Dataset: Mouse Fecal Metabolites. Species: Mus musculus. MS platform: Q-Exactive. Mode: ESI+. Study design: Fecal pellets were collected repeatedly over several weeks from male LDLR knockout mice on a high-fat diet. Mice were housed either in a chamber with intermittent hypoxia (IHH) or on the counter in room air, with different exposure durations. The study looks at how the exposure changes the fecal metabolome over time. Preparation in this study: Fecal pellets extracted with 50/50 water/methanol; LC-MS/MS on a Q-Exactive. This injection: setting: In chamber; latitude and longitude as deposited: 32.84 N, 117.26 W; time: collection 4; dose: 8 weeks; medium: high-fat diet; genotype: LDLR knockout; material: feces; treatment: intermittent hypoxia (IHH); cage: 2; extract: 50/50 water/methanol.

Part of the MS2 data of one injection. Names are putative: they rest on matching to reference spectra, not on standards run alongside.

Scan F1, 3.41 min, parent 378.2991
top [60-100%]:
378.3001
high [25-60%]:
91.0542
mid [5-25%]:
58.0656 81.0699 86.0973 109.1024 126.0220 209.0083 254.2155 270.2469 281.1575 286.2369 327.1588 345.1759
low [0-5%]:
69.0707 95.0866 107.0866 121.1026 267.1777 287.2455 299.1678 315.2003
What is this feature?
Ion formula C23H40NO3+; adduct and structure open. (p = 0.96).
Annotated peaks: 58.0656: C3H8N+; 69.0707: C5H9+; 81.0699: C6H9+; 86.0973: C5H12N+; 91.0542: C7H7+; 95.0866: C7H11+; 107.0866: C8H11+; 286.2369: C16H32NO3+ (loss of C7H8); 378.3001: C23H40NO3+ (precursor)

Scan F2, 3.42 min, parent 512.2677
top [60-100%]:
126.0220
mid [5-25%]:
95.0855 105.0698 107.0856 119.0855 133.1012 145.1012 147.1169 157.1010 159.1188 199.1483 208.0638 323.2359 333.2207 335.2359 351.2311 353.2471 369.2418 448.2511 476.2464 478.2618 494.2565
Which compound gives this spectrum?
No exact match. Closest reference: a known compound, CC(CCC(=O)NCCS(=O)(=O)O)C1CCC2C3C=CC4CC(=O)CCC4(C)C3CC(O)C12C ([M+H]+ 496.2727), shifted by +15.9949 (+O). Likely C26H41NO7S, observed as [M+H]+. Likely change: an extra oxygen (hydroxylated or oxidized form). The link is tentative.
Annotated peaks: 95.0855: C7H11+; 105.0698: C8H9+; 107.0856: C8H11+; 119.0855: C9H11+; 126.0220: C2H8NO3S+; 133.1012: C10H13+; 145.1012: C11H13+; 147.1169: C11H15+; 157.1010: C12H13+; 199.1483: C15H19+; 208.0638: C7H14NO4S+; 333.2207: C24H29O+; 335.2359: C24H31O+; 351.2311: C24H31O2+; 353.2471: C24H33O2+; 369.2418: C24H33O3+; 476.2464: C26H38NO5S+ (loss of 2 H2O); 494.2565: C26H40NO6S+ (loss of H2O)

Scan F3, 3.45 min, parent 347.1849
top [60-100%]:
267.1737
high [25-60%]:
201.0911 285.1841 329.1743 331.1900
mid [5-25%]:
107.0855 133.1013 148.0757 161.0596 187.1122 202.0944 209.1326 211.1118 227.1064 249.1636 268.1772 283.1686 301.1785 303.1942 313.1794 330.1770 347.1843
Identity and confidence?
Ion formula C20H27O5+; adduct and structure open. (p = 1.00).
Annotated peaks: 107.0855: C8H11+; 133.1013: C10H13+; 161.0596: C10H9O2+; 187.1122: C13H15O+; 201.0911: C13H13O2+; 209.1326: C16H17+; 211.1118: C15H15O+; 227.1064: C15H15O2+; 249.1636: C19H21+ (loss of CH6O5); 267.1737: C19H23O+ (loss of CH4O4); 283.1686: C19H23O2+ (loss of CH2O2 + H2O); 285.1841: C19H25O2+ (loss of CH2O3); 301.1785: C19H25O3+ (loss of CH2O2); 303.1942: C19H27O3+ (loss of CO2); 329.1743: C20H25O4+ (loss of H2O); 347.1843: C20H27O5+ (precursor)

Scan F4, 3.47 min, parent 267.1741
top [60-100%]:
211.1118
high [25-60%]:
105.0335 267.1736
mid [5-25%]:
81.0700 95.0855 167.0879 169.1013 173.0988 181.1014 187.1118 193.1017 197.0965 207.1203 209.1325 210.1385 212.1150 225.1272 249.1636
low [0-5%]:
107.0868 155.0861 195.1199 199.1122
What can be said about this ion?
Ion formula C19H23O+; adduct and structure open. (p = 0.99).
Annotated peaks: 81.0700: C6H9+; 95.0855: C7H11+; 105.0335: C7H5O+; 155.0861: C12H11+; 169.1013: C13H13+ (loss of C6H10O); 181.1014: C14H13+ (loss of C5H10O); 187.1118: C13H15O+ (loss of C6H8); 193.1017: C15H13+ (loss of C4H10O); 197.0965: C14H13O+ (loss of C5H10); 199.1122: C14H15O+ (loss of C5H8); 209.1325: C16H17+ (loss of C3H6O); 211.1118: C15H15O+ (loss of C4H8); 225.1272: C16H17O+ (loss of C3H6); 249.1636: C19H21+ (loss of H2O); 267.1736: C19H23O+ (precursor)

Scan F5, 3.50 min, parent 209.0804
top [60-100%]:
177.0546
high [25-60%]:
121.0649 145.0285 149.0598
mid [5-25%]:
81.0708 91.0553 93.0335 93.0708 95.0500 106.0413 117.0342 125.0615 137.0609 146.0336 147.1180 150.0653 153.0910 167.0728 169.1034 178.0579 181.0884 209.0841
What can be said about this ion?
Ion formula C11H13O4+; adduct and structure open. (p = 1.00).
Annotated peaks: 81.0708: C6H9+; 91.0553: C7H7+; 93.0335: C6H5O+; 93.0708: C7H9+; 95.0500: C6H7O+; 106.0413: C7H6O+•; 117.0342: C8H5O+ (loss of C3H8O3); 121.0649: C8H9O+ (loss of C3H4O3); 137.0609: C8H9O2+ (loss of C3H4O2); 145.0285: C9H5O2+ (loss of C2H8O2); 149.0598: C9H9O2+ (loss of C2H4O2); 153.0910: C9H13O2+ (loss of C2O2); 177.0546: C10H9O3+ (loss of CH4O)
Candidates for C11H12O4 [M+H]+, with the chance of each: Methyl ferulate, COC(=O)C=Cc1ccc(O)c(OC)c1 (0.15); methyl 3-(4-methoxyphenoxy)prop-2-enoate, COC(=O)C=COc1ccc(OC)cc1 (0.04); COC(=O)C1=CC2CC1C=C2C(=O)OC (0.04); COC(=O)C=C1C(C)=CC=C1C(=O)OC (0.04); other (0.73)

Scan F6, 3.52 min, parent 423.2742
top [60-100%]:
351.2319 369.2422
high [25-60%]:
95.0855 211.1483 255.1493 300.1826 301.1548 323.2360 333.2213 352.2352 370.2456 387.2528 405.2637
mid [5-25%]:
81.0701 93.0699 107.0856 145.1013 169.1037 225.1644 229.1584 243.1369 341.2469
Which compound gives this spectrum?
Likely formula C24H38O6 ([M+H]+, ion C24H39O6+). Class: Steroids and steroid derivatives. (p = 0.96).
Annotated peaks: 81.0701: C6H9+; 93.0699: C7H9+; 95.0855: C7H11+; 107.0856: C8H11+; 145.1013: C11H13+; 211.1483: C16H19+; 225.1644: C17H21+; 229.1584: C16H21O+; 323.2360: C23H31O+; 333.2213: C24H29O+ (loss of H10O5); 341.2469: C23H33O2+ (loss of CH6O4); 351.2319: C24H31O2+ (loss of H8O4); 369.2422: C24H33O3+ (loss of 3 H2O); 387.2528: C24H35O4+ (loss of 2 H2O); 405.2637: C24H37O5+ (loss of H2O)
Candidates for C24H38O6 [M+H]+, with the chance of each: CC(CCC(=O)O)C1CCC2C3C(O)CC4CC(O)CCC4(C)C3C(=O)C(O)C12C (0.23); CC(CCC(=O)O)C1CCC2C3C(=O)C(O)C4CC(O)CCC4(C)C3CC(O)C12C (0.14); CC(CCC(=O)O)C1CCC2C3C(O)CC4CC(O)CCC4(C)C3(O)CC(=O)C12C (0.04); other (0.59)

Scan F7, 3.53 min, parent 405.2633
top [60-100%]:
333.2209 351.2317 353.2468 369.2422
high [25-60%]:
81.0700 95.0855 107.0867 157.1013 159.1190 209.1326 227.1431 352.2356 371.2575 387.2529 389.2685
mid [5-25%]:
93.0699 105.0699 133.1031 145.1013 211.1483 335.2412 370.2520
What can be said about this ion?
Ion formula C24H37O5+; adduct and structure open. Class: Steroids and steroid derivatives. (p = 1.00) Possibly an in-source product of F6.
Annotated peaks: 81.0700: C6H9+; 93.0699: C7H9+; 95.0855: C7H11+; 105.0699: C8H9+; 107.0867: C8H11+; 145.1013: C11H13+; 157.1013: C12H13+; 209.1326: C16H17+; 211.1483: C16H19+; 227.1431: C16H19O+; 333.2209: C24H29O+ (loss of H8O4); 351.2317: C24H31O2+ (loss of 3 H2O); 369.2422: C24H33O3+ (loss of 2 H2O); 370.2520: C24H34O3+•; 387.2529: C24H35O4+ (loss of H2O)

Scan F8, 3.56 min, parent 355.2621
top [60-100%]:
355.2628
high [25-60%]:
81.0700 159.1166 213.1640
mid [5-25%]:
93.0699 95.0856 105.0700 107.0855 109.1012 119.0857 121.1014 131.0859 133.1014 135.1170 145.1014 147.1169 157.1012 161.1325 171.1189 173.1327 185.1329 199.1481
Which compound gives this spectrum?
Ion formula C24H35O2+; adduct and structure open. Class: Steroids and steroid derivatives. (p = 1.00).
Annotated peaks: 81.0700: C6H9+; 93.0699: C7H9+; 95.0856: C7H11+; 105.0700: C8H9+; 107.0855: C8H11+; 109.1012: C8H13+; 119.0857: C9H11+; 121.1014: C9H13+; 131.0859: C10H11+; 133.1014: C10H13+; 135.1170: C10H15+; 145.1014: C11H13+; 147.1169: C11H15+; 157.1012: C12H13+; 159.1166: C12H15+; 161.1325: C12H17+; 173.1327: C13H17+; 185.1329: C14H17+; 199.1481: C15H19+; 213.1640: C16H21+; 355.2628: C24H35O2+ (precursor)

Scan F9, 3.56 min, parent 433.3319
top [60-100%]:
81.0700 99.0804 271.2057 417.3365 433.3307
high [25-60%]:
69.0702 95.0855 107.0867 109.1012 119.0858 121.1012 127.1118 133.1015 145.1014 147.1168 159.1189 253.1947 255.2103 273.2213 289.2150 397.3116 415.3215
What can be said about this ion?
Ion formula C27H45O4+; adduct and structure open. Class: Steroids and steroid derivatives. (p = 1.00).
Annotated peaks: 69.0702: C5H9+; 81.0700: C6H9+; 95.0855: C7H11+; 99.0804: C6H11O+; 107.0867: C8H11+; 109.1012: C8H13+; 119.0858: C9H11+; 121.1012: C9H13+; 127.1118: C8H15O+; 133.1015: C10H13+; 145.1014: C11H13+; 147.1168: C11H15+; 255.2103: C19H27+; 271.2057: C19H27O+; 273.2213: C19H29O+; 289.2150: C19H29O2+; 397.3116: C27H41O2+ (loss of 2 H2O); 415.3215: C27H43O3+ (loss of H2O); 433.3307: C27H45O4+ (precursor)

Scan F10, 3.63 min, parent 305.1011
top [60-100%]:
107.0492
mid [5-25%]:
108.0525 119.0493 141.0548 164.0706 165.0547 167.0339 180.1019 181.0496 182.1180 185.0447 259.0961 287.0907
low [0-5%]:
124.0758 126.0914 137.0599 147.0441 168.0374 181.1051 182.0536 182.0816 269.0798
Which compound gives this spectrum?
Likely formula C16H16O6 ([M+H]+, ion C16H17O6+). (p = 1.00).
Annotated peaks: 107.0492: C7H7O+; 119.0493: C8H7O+; 137.0599: C8H9O2+; 141.0548: C7H9O3+; 147.0441: C9H7O2+; 165.0547: C9H9O3+; 167.0339: C8H7O4+; 181.0496: C9H9O4+; 185.0447: C8H9O5+; 259.0961: C15H15O4+ (loss of CH2O2); 287.0907: C16H15O5+ (loss of H2O)
Candidates for C16H16O6 [M+H]+, with the chance of each: COc1cc(O)c(C(=O)C(O)Cc2ccc(O)cc2)c(O)c1 (0.23); COc1cc(O)cc(O)c1C(=O)C(O)Cc1ccc(O)cc1 (0.09); other (0.68)

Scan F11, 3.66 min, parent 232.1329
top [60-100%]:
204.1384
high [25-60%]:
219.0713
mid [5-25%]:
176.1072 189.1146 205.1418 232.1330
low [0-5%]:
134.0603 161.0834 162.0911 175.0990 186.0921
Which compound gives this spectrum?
Ion formula C14H18NO2+; adduct and structure open. (p = 1.00).
Annotated peaks: 176.1072: C11H14NO+ (loss of C3H4O); 204.1384: C13H18NO+ (loss of CO); 232.1330: C14H18NO2+ (precursor)

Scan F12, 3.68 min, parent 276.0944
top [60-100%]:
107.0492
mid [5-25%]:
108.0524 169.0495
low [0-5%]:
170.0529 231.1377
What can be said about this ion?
Not annotated.

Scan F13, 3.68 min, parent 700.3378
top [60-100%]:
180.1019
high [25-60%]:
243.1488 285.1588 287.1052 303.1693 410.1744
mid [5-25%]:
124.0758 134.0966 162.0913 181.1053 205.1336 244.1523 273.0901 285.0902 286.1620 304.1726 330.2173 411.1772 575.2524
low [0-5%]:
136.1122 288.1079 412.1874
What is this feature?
Likely formula C35H49N5O8S ([M+H]+, ion C35H50N5O8S+). Class: Tetrapyrroles and derivatives. (p = 0.93).
Annotated peaks: 124.0758: C7H10NO+; 134.0966: C9H12N+; 136.1122: C9H14N+; 162.0913: C10H12NO+; 180.1019: C10H14NO2+; 205.1336: C12H17N2O+; 243.1488: C15H19N2O+; 303.1693: C17H23N2O3+; 330.2173: C19H28N3O2+; 410.1744: C19H28N3O5S+; 575.2524: C28H39N4O7S+
Candidates for C35H49N5O8S [M+H]+, with the chance of each: CCC1=C(C)C(Cc2[nH]c(Cc3[nH]c(CC4NC(=O)C(C)=C4CC)c(C)c3CCC(=O)O)c(CCC(=O)NCCS(=O)(=O)O)c2C)NC1=O (in silico) (0.06); CCC1=C(C)C(Cc2[nH]c(Cc3[nH]c(CC4NC(=O)C(C)=C4CC)c(C)c3CCC(=O)NCCS(=O)(=O)O)c(CCC(=O)O)c2C)NC1=O (in silico) (0.05); other (0.89)

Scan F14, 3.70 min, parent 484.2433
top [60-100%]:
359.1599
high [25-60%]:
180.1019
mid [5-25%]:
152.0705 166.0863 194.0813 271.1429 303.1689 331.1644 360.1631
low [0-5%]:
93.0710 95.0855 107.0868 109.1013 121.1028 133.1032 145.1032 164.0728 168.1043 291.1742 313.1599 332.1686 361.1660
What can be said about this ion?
Likely formula C26H33N3O6 ([M+H]+, ion C26H34N3O6+). Class: Tetrapyrroles and derivatives. (p = 0.92).
Annotated peaks: 109.1013: C8H13+; 152.0705: C8H10NO2+; 166.0863: C9H12NO2+; 180.1019: C10H14NO2+; 194.0813: C10H12NO3+; 271.1429: C16H19N2O2+; 303.1689: C17H23N2O3+; 331.1644: C18H23N2O4+; 359.1599: C19H23N2O5+

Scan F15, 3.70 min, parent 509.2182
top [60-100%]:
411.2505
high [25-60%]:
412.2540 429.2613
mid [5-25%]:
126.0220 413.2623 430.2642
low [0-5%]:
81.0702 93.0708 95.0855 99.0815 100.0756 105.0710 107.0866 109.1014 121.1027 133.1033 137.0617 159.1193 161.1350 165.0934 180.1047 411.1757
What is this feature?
Likely formula C24H38O8S ([M+Na]+, ion C24H38NaO8S+). Class: Steroids and steroid derivatives. (p = 0.96).
Annotated peaks: 109.1014: C8H13+; 411.2505: C24H36NaO4+ (loss of H2O4S); 429.2613: C24H38NaO5+ (loss of SO3)
Candidates for C24H38O8S [M+Na]+, with the chance of each: CC(CCC(=O)O)C1CCC2C3C(O)CC4CC(OS(=O)(=O)O)CCC4(C)C3CC(=O)C12C (in silico) (0.13); CC(CCC(=O)O)C1CCC2C3C(OS(=O)(=O)O)CC4CC(=O)CCC4(C)C3CC(O)C12C (0.13); CC(CCC(=O)O)C1CCC2C3C(=O)CC4CC(O)CCC4(C)C3CC(OS(=O)(=O)O)C12C (in silico) (0.03); other (0.71)

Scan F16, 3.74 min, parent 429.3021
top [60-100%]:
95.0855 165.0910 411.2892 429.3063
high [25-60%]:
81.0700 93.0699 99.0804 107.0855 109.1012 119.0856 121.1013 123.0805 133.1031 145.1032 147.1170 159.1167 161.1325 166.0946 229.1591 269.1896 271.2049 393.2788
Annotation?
Unassigned.

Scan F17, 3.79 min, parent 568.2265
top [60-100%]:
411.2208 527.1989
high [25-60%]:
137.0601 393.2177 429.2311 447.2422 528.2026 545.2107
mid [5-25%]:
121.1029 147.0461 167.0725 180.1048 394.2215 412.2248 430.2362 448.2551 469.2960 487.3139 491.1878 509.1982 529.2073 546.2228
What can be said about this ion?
Unassigned.

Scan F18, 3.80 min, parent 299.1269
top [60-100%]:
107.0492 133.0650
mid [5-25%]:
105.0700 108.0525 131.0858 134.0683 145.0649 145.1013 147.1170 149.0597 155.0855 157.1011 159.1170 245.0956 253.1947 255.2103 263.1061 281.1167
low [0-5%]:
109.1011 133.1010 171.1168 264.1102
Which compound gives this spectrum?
C18H18O4, [M+H]+: Enterolactone or an isomer (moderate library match). O=C1OCC(Cc2cccc(O)c2)C1Cc1cccc(O)c1. Belongs to Lignans, neolignans and related compounds > Furanoid lignans.
Annotated peaks: 105.0700: C8H9+; 107.0492: C7H7O+; 133.0650: C9H9O+; 145.0649: C10H9O+; 149.0597: C9H9O2+; 245.0956: C18H13O+ (loss of 3 H2O); 263.1061: C18H15O2+ (loss of 2 H2O); 281.1167: C18H17O3+ (loss of H2O)

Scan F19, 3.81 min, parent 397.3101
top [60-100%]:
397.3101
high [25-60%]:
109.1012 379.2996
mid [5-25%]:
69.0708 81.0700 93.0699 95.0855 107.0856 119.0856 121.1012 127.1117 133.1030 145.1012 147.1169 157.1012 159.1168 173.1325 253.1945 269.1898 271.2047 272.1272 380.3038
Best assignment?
Ion formula C27H41O2+; adduct and structure open. Class: Steroids and steroid derivatives. (p = 1.00).
Annotated peaks: 69.0708: C5H9+; 81.0700: C6H9+; 93.0699: C7H9+; 95.0855: C7H11+; 107.0856: C8H11+; 109.1012: C8H13+; 119.0856: C9H11+; 121.1012: C9H13+; 127.1117: C8H15O+; 145.1012: C11H13+; 147.1169: C11H15+; 157.1012: C12H13+; 159.1168: C12H15+; 173.1325: C13H17+; 253.1945: C19H25+; 269.1898: C19H25O+; 271.2047: C19H27O+; 379.2996: C27H39O+ (loss of H2O); 397.3101: C27H41O2+ (precursor)

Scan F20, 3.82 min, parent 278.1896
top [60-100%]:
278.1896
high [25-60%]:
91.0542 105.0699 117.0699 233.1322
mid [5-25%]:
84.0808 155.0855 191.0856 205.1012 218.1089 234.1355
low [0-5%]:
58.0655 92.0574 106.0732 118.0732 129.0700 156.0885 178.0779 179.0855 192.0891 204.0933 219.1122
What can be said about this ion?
Neutral formula C20H23N ([M+H]+); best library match Amitriptyline, SMILES CN(C)CCC=C1c2ccccc2CCc2ccccc21. Isomers are not excluded. Belongs to Dibenzocycloheptenes.
Annotated peaks: 58.0655: C3H8N+ dimethyliminium; 84.0808: C5H10N+; 91.0542: C7H7+ benzyl/tropylium; 105.0699: C8H9+; 117.0699: C9H9+; 129.0700: C10H9+; 155.0855: C12H11+; 179.0855: C14H11+ (loss of C6H13N); 191.0856: C15H11+ (loss of C5H13N); 205.1012: C16H13+ (piece *C=C1c2ccccc2CCc2ccccc21); 218.1089: C17H14+•; 233.1322: C18H17+ (loss of C2H7N); 278.1896: C20H24N+ (precursor)
